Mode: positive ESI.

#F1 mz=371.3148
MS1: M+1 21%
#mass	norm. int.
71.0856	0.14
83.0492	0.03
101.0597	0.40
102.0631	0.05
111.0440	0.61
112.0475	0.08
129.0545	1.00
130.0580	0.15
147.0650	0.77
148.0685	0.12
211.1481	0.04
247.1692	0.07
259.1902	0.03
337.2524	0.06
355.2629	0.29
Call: Formula C22H42O4, ion [M+H]+. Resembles Di(2-ethylhexyl) adipate (C(OC(=O)CCCCC(=O)OCC(CC)CCCC)C(CC)CCCC) but not peak for peak; possibly an isomer. Belongs to Lipids and lipid-like molecules > Fatty Acyls. RT 16.5 min. Energy setting: 25.
Assigned peaks: 259.1902: C14H27O4+ (C8H16 lost) | 147.0650: C6H11O4+ | 129.0545: C6H9O3+ | 111.0440: C6H7O2+ | 101.0597: C5H9O2+ | 83.0492: C5H7O+ | 71.0856: C5H11+

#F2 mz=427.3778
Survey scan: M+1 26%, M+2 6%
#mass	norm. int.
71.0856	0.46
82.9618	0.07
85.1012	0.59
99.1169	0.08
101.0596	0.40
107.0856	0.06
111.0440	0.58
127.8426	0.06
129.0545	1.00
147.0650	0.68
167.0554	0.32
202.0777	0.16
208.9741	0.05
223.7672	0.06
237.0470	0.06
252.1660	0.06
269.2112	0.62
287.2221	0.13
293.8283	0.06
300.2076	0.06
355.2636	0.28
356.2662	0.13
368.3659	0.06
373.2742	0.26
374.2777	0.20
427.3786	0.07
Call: Likely formula C26H50O4 ([M+H]+, ion C26H51O4+). Class: Fatty Acyls. Estimated probability 0.96. RT 16.5 min. Energy setting: 25.
Candidates for C26H50O4 [M+H]+, with the chance of each: bis(8-methylnonyl) hexanedioate, CC(C)CCCCCCCOC(=O)CCCCC(=O)OCCCCCCCC(C)C (0.20) | didecyl hexanedioate, CCCCCCCCCCOC(=O)CCCCC(=O)OCCCCCCCCCC (0.05) | CC(C)CCCC(C)CCOC(=O)CCCCC(=O)OCCC(C)CCCC(C)C (in silico) (0.04) | bis(5-methyl-2-propan-2-ylhexyl) hexanedioate, CC(C)CCC(COC(=O)CCCCC(=O)OCC(CCC(C)C)C(C)C)C(C)C (0.04) | bis(2-ethyloctyl) hexanedioate, CCCCCCC(CC)COC(=O)CCCCC(=O)OCC(CC)CCCCCC (0.04) | something else (0.63)
Assigned peaks: 427.3786: precursor | 287.2221: C16H31O4+ (C10H20 lost) | 269.2112: C16H29O3+ (C10H22O lost) | 147.0650: C6H11O4+ | 129.0545: C6H9O3+ | 111.0440: C6H7O2+ | 107.0856: C8H11+ | 101.0596: C5H9O2+ | 99.1169: C7H15+ | 85.1012: C6H13+ | 71.0856: C5H11+

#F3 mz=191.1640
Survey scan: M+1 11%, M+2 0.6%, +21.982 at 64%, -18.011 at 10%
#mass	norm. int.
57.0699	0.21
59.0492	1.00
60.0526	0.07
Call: Likely formula C10H22O3 ([M+H]+, ion C10H23O3+). Class: Organooxygen compounds. Estimated probability 0.99. RT 16.6 min. Energy setting: 25.
Candidates for C10H22O3 [M+H]+, with the chance of each: 1-(1-butoxypropan-2-yloxy)propan-2-ol, CCCCOCC(C)OCC(C)O (0.24) | 2-(2-butoxypropoxy)propan-1-ol, CCCCOC(C)COC(C)CO (0.05) | 3-(3-butoxypropoxy)propan-1-ol, CCCCOCCCOCCCO (in silico) (0.03) | something else (0.68)
Assigned peaks: 59.0492: C3H7O+ (C7H16O2 lost) | 57.0699: C4H9+ (C6H14O3 lost)

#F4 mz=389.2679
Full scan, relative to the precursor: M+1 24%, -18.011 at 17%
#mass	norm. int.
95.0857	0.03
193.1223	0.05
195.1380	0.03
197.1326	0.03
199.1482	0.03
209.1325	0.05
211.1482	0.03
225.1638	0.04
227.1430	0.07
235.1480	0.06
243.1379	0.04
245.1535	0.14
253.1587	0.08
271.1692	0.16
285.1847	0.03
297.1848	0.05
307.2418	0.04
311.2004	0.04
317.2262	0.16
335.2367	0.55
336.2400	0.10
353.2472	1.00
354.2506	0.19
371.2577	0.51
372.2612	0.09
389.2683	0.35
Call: The ion is C24H37O4+. Class: Steroids and steroid derivatives. Estimated probability 1.00. RT 16.7 min. Energy setting: 25.
Assigned peaks: 389.2683: precursor | 371.2577: C24H35O3+ (H2O lost) | 353.2472: C24H33O2+ (2 H2O lost) | 335.2367: C24H31O+ (3 H2O lost) | 317.2262: C24H29+ (H8O4 lost) | 311.2004: C21H27O2+ (C3H10O2 lost) | 271.1692: C18H23O2+ (C6H14O2 lost) | 245.1535: C16H21O2+ (C8H16O2 lost) | 227.1430: C16H19O+ (C8H18O3 lost) | 225.1638: C17H21+ (C7H16O4 lost) | 209.1325: C16H17+ (C8H20O4 lost) | 193.1223: C12H17O2+ (C12H20O2 lost)

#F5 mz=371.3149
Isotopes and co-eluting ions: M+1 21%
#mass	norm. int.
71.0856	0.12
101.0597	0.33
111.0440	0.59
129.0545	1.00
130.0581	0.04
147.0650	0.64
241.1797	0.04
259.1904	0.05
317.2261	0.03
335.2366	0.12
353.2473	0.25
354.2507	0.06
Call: Level 3: C22H42O4 | [M+H]+ | Di(2-ethylhexyl) adipate or isomer | CCCCC(CC)COC(=O)CCCCC(=O)OCC(CC)CCCC. (Lipids and lipid-like molecules / Fatty Acyls). RT 16.7 min. Energy setting: 25.
Assigned peaks: 259.1904: C14H27O4+ (C8H16 lost) | 241.1797: C14H25O3+ (C8H18O lost) | 147.0650: C6H11O4+ | 129.0545: C6H9O3+ | 111.0440: C6H7O2+ | 101.0597: C5H9O2+ | 71.0856: C5H11+

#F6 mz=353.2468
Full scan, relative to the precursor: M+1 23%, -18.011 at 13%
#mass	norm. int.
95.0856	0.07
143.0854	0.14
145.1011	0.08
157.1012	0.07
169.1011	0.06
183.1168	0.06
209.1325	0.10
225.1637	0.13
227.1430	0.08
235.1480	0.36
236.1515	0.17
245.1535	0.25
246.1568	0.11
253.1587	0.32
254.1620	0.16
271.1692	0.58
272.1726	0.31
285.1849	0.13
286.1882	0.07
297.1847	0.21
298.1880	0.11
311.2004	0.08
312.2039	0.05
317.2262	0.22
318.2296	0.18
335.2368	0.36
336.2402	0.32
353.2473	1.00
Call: The ion is C24H33O2+. Class: Steroids and steroid derivatives. May be an in-source fragment. Estimated probability 1.00. RT 16.7 min. Energy setting: 25.
Assigned peaks: 353.2473: precursor | 335.2368: C24H31O+ (H2O lost) | 317.2262: C24H29+ (2 H2O lost) | 311.2004: C21H27O2+ (C3H6 lost) | 297.1847: C20H25O2+ (C4H8 lost) | 285.1849: C19H25O2+ (C5H8 lost) | 271.1692: C18H23O2+ (C6H10 lost) | 253.1587: C18H21O+ (C6H12O lost) | 245.1535: C16H21O2+ (C8H12 lost) | 235.1480: C18H19+ (C6H14O2 lost) | 227.1430: C16H19O+ (C8H14O lost) | 225.1637: C17H21+ (C7H12O2 lost) | 209.1325: C16H17+ (C8H16O2 lost) | 183.1168: C14H15+ (C10H18O2 lost) | 169.1011: C13H13+ (C11H20O2 lost) | 157.1012: C12H13+ (C12H20O2 lost) | 145.1011: C11H13+ | 143.0854: C11H11+ | 95.0856: C7H11+

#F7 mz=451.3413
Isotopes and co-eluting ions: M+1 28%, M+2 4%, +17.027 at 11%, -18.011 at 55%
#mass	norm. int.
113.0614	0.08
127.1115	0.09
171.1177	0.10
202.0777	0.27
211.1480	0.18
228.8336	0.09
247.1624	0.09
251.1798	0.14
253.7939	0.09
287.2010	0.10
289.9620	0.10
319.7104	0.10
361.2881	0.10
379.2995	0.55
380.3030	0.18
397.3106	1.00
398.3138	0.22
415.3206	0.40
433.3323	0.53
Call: The ion is C27H47O5+. Estimated probability 0.98. RT 16.9 min. Energy setting: 25.
Candidates for C27H46O5 [M+H]+, with the chance of each: CC(CCC(O)C(C)(C)O)C1CC(O)C2C3C(=O)CC4CC(O)CCC4(C)C3CCC12C (0.13) | 5-Cholestene-3beta,7alpha,12alpha,24,25-pentol, CC(CCC(O)C(C)(C)O)C1CCC2C3C(O)C=C4CC(O)CCC4(C)C3CC(O)C12C (0.03) | something else (0.84)
Assigned peaks: 433.3323: C27H45O4+ (H2O lost) | 415.3206: C27H43O3+ (2 H2O lost) | 397.3106: C27H41O2+ (3 H2O lost) | 379.2995: C27H39O+ (H8O4 lost) | 361.2881: C27H37+ (H10O5 lost) | 211.1480: C16H19+ | 171.1177: C13H15+ | 127.1115: C8H15O+

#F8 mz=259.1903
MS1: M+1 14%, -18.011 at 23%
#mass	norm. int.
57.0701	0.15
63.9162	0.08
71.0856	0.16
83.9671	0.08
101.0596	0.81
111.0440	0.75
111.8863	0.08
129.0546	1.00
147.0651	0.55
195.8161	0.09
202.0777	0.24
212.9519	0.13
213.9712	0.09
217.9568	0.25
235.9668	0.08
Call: Likely formula C14H26O4 ([M+H]+, ion C14H27O4+). Estimated probability 0.97. RT 17.0 min. Energy setting: 25.
Candidates for C14H26O4 [M+H]+, with the chance of each: Mono(2-ethylhexyl) adipate, CCCCC(CC)COC(=O)CCCCC(=O)O (0.11) | Diisobutyl adipate, CC(C)COC(=O)CCCCC(=O)OCC(C)C (0.06) | dibutyladipate, CCCCOC(=O)CCCCC(=O)OCCCC (0.04) | something else (0.79)
Assigned peaks: 147.0651: C6H11O4+ (C8H16 lost) | 129.0546: C6H9O3+ (C8H18O lost) | 111.0440: C6H7O2+ (C8H20O2 lost) | 101.0596: C5H9O2+ (C9H18O2 lost) | 71.0856: C5H11+ (C9H16O4 lost) | 57.0701: C4H9+

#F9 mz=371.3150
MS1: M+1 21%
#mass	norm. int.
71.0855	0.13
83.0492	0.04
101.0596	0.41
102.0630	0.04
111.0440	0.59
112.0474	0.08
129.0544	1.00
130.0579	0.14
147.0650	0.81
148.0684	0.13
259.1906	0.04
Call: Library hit: Di(2-ethylhexyl) adipate; C22H42O4; [M+H]+; CCCCC(CC)COC(=O)CCCCC(=O)OCC(CC)CCCC. Class: Fatty Acyls. RT 17.0 min. Energy setting: 25.
Assigned peaks: 259.1906: C14H27O4+ (*OC(=O)CCCCC(=O)OCC(CC)CCCC) | 147.0650: C6H11O4+ | 129.0544: C6H9O3+ | 111.0440: C6H7O2+ | 101.0596: C5H9O2+ | 83.0492: C5H7O+ | 71.0855: C5H11+

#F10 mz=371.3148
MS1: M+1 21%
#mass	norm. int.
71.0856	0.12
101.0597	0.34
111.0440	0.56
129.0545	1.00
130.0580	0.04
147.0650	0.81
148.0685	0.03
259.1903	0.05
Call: Neutral formula C22H42O4 ([M+H]+); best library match Di(2-ethylhexyl) adipate, SMILES CCCCC(CC)COC(=O)CCCCC(=O)OCC(CC)CCCC. Class: Lipids and lipid-like molecules / Fatty Acyls. RT 17.2 min. Energy setting: 25.
Assigned peaks: 259.1903: C14H27O4+ (*OC(=O)CCCCC(=O)OCC(CC)CCCC) | 147.0650: C6H11O4+ | 129.0545: C6H9O3+ | 111.0440: C6H7O2+ | 101.0597: C5H9O2+ | 71.0856: C5H11+

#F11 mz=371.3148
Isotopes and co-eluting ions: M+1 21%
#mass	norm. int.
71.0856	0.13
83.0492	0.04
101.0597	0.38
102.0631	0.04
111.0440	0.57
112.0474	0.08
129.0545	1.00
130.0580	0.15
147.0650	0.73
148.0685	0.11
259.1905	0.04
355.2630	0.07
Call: Level 3: C22H42O4 | [M+H]+ | Di(2-ethylhexyl) adipate or isomer | CCCCC(CC)COC(=O)CCCCC(=O)OCC(CC)CCCC. Belongs to Fatty Acyls. RT 17.2 min. Energy setting: 25.
Assigned peaks: 259.1905: C14H27O4+ (C8H16 lost) | 147.0650: C6H11O4+ | 129.0545: C6H9O3+ | 111.0440: C6H7O2+ | 101.0597: C5H9O2+ | 83.0492: C5H7O+ | 71.0856: C5H11+

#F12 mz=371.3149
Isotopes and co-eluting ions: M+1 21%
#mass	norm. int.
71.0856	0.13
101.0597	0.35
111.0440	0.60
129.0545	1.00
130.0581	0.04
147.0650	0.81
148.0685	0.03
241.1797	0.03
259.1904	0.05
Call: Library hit: Di(2-ethylhexyl) adipate; C22H42O4; [M+H]+; CCCCC(CC)COC(=O)CCCCC(=O)OCC(CC)CCCC. Class: Lipids and lipid-like molecules > Fatty Acyls. RT 17.4 min. Energy setting: 25.
Assigned peaks: 259.1904: C14H27O4+ (*OC(=O)CCCCC(=O)OCC(CC)CCCC) | 241.1797: C14H25O3+ (*C(=O)CCCCC(=O)OCC(CC)CCCC) | 147.0650: C6H11O4+ | 129.0545: C6H9O3+ | 111.0440: C6H7O2+ | 101.0597: C5H9O2+ | 71.0856: C5H11+

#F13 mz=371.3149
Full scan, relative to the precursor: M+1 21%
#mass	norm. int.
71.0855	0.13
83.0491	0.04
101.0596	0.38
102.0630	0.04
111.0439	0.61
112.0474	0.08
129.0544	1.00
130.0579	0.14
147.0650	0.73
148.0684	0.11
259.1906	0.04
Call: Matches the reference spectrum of Di(2-ethylhexyl) adipate. Formula C22H42O4, ion [M+H]+, structure CCCCC(CC)COC(=O)CCCCC(=O)OCC(CC)CCCC. Compound class: Fatty Acyls. RT 17.4 min. Energy setting: 25.
Assigned peaks: 259.1906: C14H27O4+ (*OC(=O)CCCCC(=O)OCC(CC)CCCC) | 147.0650: C6H11O4+ | 129.0544: C6H9O3+ | 111.0439: C6H7O2+ | 101.0596: C5H9O2+ | 83.0491: C5H7O+ | 71.0855: C5H11+

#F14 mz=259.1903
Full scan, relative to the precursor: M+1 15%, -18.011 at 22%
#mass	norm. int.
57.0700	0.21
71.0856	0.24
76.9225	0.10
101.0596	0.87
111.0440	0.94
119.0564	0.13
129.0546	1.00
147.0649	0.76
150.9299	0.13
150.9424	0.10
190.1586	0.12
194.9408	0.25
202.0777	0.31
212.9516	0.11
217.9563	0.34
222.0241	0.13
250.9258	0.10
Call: Likely formula C14H26O4 ([M+H]+, ion C14H27O4+). Estimated probability 0.97. RT 17.4 min. Energy setting: 25.
Candidates for C14H26O4 [M+H]+, with the chance of each: Mono(2-ethylhexyl) adipate, CCCCC(CC)COC(=O)CCCCC(=O)O (0.11) | Diisobutyl adipate, CC(C)COC(=O)CCCCC(=O)OCC(C)C (0.06) | dibutyladipate, CCCCOC(=O)CCCCC(=O)OCCCC (0.04) | something else (0.79)
Assigned peaks: 147.0649: C6H11O4+ (C8H16 lost) | 129.0546: C6H9O3+ (C8H18O lost) | 111.0440: C6H7O2+ (C8H20O2 lost) | 101.0596: C5H9O2+ (C9H18O2 lost) | 71.0856: C5H11+ (C9H16O4 lost) | 57.0700: C4H9+

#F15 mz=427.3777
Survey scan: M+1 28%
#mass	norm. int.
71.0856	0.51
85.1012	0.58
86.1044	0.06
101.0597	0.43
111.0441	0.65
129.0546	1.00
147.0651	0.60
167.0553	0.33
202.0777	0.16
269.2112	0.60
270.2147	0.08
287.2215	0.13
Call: Likely formula C26H50O4 ([M+H]+, ion C26H51O4+). Class: Fatty Acyls. Estimated probability 0.99. RT 17.4 min. Energy setting: 25.
Candidates for C26H50O4 [M+H]+, with the chance of each: bis(8-methylnonyl) hexanedioate, CC(C)CCCCCCCOC(=O)CCCCC(=O)OCCCCCCCC(C)C (0.21) | didecyl hexanedioate, CCCCCCCCCCOC(=O)CCCCC(=O)OCCCCCCCCCC (0.05) | CC(C)CCCC(C)CCOC(=O)CCCCC(=O)OCCC(C)CCCC(C)C (in silico) (0.04) | bis(5-methyl-2-propan-2-ylhexyl) hexanedioate, CC(C)CCC(COC(=O)CCCCC(=O)OCC(CCC(C)C)C(C)C)C(C)C (0.04) | bis(2-ethyloctyl) hexanedioate, CCCCCCC(CC)COC(=O)CCCCC(=O)OCC(CC)CCCCCC (0.04) | something else (0.62)
Assigned peaks: 287.2215: C16H31O4+ (C10H20 lost) | 269.2112: C16H29O3+ (C10H22O lost) | 147.0651: C6H11O4+ | 129.0546: C6H9O3+ | 111.0441: C6H7O2+ | 101.0597: C5H9O2+ | 85.1012: C6H13+ | 71.0856: C5H11+

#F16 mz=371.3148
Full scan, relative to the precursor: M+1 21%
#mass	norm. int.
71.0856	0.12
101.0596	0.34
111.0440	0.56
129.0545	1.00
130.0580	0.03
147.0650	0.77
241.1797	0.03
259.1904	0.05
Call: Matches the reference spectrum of Di(2-ethylhexyl) adipate. Formula C22H42O4, ion [M+H]+, structure CCCCC(CC)COC(=O)CCCCC(=O)OCC(CC)CCCC. Class: Lipids and lipid-like molecules > Fatty Acyls. RT 17.5 min. Energy setting: 25.
Assigned peaks: 259.1904: C14H27O4+ (*OC(=O)CCCCC(=O)OCC(CC)CCCC) | 241.1797: C14H25O3+ (*C(=O)CCCCC(=O)OCC(CC)CCCC) | 147.0650: C6H11O4+ | 129.0545: C6H9O3+ | 111.0440: C6H7O2+ | 101.0596: C5H9O2+ | 71.0856: C5H11+

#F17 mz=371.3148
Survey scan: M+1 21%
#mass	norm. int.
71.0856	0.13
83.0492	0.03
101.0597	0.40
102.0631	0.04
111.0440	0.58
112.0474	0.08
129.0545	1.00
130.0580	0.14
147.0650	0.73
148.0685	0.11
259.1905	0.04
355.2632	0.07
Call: Formula C22H42O4, ion [M+H]+. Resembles Di(2-ethylhexyl) adipate (CCCCC(CC)COC(=O)CCCCC(=O)OCC(CC)CCCC) but not peak for peak; possibly an isomer. Class: Fatty Acyls. RT 17.5 min. Energy setting: 25.
Assigned peaks: 259.1905: C14H27O4+ (C8H16 lost) | 147.0650: C6H11O4+ | 129.0545: C6H9O3+ | 111.0440: C6H7O2+ | 101.0597: C5H9O2+ | 83.0492: C5H7O+ | 71.0856: C5H11+

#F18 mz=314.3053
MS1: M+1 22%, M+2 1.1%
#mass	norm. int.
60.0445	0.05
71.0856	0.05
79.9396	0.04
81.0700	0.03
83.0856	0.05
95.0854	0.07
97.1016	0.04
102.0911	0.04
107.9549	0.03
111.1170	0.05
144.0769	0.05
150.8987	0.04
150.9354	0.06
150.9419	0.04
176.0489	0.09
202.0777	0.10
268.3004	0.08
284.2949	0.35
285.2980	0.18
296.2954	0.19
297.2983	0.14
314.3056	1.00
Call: The ion is C19H40NO2+. Estimated probability 0.99. RT 17.5 min. Energy setting: 25.
Assigned peaks: 314.3056: precursor | 296.2954: C19H38NO+ (H2O lost) | 284.2949: C18H38NO+ (CH2O lost) | 268.3004: C18H38N+ (CH2O2 lost) | 111.1170: C8H15+ | 102.0911: C5H12NO+ | 97.1016: C7H13+ | 95.0854: C7H11+ | 83.0856: C6H11+ | 81.0700: C6H9+ | 71.0856: C5H11+ | 60.0445: C2H6NO+

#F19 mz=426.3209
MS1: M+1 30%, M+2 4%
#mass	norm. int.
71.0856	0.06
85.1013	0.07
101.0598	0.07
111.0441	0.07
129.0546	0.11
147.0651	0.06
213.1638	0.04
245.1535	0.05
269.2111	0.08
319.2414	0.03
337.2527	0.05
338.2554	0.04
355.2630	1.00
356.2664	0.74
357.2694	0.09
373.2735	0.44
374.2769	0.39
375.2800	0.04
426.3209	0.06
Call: [M+NH4]+ of C24H40O5: cholic acid, CC(CCC(=O)O)C1CCC2C3C(O)CC4CC(O)CCC4(C)C3CC(O)C12C, or an isomer much like it. Class: Steroids and steroid derivatives. Estimated probability 0.96. RT 17.7 min. Energy setting: 25.
Candidates for C24H40O5 [M+NH4]+, with the chance of each: cholic acid, CC(CCC(=O)O)C1CCC2C3C(O)CC4CC(O)CCC4(C)C3CC(O)C12C (0.44) | Muricholic acid, CC(CCC(=O)O)C1CCC2C3C(O)C(O)C4CC(O)CCC4(C)C3CCC12C (0.10) | CC(CCC(=O)O)C1C(O)CC2C3C(O)CC4CCCCC4(C)C3CC(O)C21C (0.07) | CC(CCC(=O)O)C1CC(O)C2C3CCC4CC(O)CCC4(C)C3C(O)CC12C (0.05) | 1,3,12-Trihydroxycholan-24-oic acid, CC(CCC(=O)O)C1CCC2C3CCC4CC(O)CC(O)C4(C)C3CC(O)C12C (0.04) | something else (0.30)
Assigned peaks: 426.3209: precursor | 373.2735: C24H37O3+ (2 H2O + NH3 lost) | 355.2630: C24H35O2+ (H9NO3 lost) | 337.2527: C24H33O+ (H11NO4 lost) | 269.2111: C16H29O3+ (C8H15NO2 lost) | 147.0651: C6H11O4+ | 129.0546: C6H9O3+ | 111.0441: C6H7O2+ | 101.0598: C5H9O2+ | 85.1013: C6H13+ | 71.0856: C5H11+

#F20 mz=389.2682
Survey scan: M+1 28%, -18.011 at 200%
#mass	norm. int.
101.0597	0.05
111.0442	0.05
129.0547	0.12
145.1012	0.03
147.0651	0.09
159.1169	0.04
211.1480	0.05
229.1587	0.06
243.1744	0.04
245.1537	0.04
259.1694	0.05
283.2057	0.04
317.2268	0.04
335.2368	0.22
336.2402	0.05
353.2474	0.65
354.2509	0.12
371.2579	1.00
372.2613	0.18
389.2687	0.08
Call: The ion is C24H37O4+. Class: Steroids and steroid derivatives. Estimated probability 1.00. RT 17.7 min. Energy setting: 25.
Assigned peaks: 389.2687: precursor | 371.2579: C24H35O3+ (H2O lost) | 353.2474: C24H33O2+ (2 H2O lost) | 335.2368: C24H31O+ (3 H2O lost) | 317.2268: C24H29+ (H8O4 lost) | 259.1694: C17H23O2+ (C7H14O2 lost) | 245.1537: C16H21O2+ (C8H16O2 lost) | 229.1587: C16H21O+ (C8H16O3 lost) | 211.1480: C16H19+ (C8H18O4 lost) | 159.1169: C12H15+ | 147.0651: C6H11O4+ | 129.0547: C6H9O3+ | 111.0442: C6H7O2+ | 101.0597: C5H9O2+

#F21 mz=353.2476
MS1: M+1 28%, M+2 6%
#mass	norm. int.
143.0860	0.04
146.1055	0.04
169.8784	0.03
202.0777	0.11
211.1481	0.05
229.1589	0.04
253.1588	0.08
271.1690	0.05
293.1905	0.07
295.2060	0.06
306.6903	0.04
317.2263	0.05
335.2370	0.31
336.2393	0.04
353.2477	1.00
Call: Tentative composition C24H33O2+. Estimated probability 0.79. RT 17.7 min. Energy setting: 25.
Assigned peaks: 353.2477: precursor | 335.2370: C24H31O+ (H2O lost) | 317.2263: C24H29+ (2 H2O lost) | 295.2060: C21H27O+ (C3H6O lost) | 293.1905: C21H25O+ (C3H8O lost) | 271.1690: C18H23O2+ (C6H10 lost) | 253.1588: C18H21O+ (C6H12O lost) | 229.1589: C16H21O+ (C8H12O lost) | 211.1481: C16H19+ (C8H14O2 lost) | 143.0860: C11H11+

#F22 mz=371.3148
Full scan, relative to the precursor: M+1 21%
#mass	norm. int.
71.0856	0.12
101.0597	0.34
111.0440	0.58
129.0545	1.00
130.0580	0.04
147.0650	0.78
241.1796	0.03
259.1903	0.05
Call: [M+H]+ of Di(2-ethylhexyl) adipate (C22H42O4); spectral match. CCCCC(CC)COC(=O)CCCCC(=O)OCC(CC)CCCC. Class: Fatty Acyls. RT 17.8 min. Energy setting: 25.
Assigned peaks: 259.1903: C14H27O4+ (*OC(=O)CCCCC(=O)OCC(CC)CCCC) | 241.1796: C14H25O3+ (*C(=O)CCCCC(=O)OCC(CC)CCCC) | 147.0650: C6H11O4+ | 129.0545: C6H9O3+ | 111.0440: C6H7O2+ | 101.0597: C5H9O2+ | 71.0856: C5H11+

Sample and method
Source: Homo sapiens
MS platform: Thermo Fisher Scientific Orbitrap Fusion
Study design: The study asks whether maternal vitamin D status relates to neuroactive metabolites in breast milk and in the stool of breastfed infants. Three mother-infant dyads with sufficient and three with deficient maternal serum vitamin D were compared by untargeted LC-MS/MS of milk and stool.
Sample: clinical group: maternal vitamin D sufficient (25-D >45 ng/mL); extract: methanol; material: infant stool; vitamin d status: High; sample source: Infant Stool MS Ionization
Title: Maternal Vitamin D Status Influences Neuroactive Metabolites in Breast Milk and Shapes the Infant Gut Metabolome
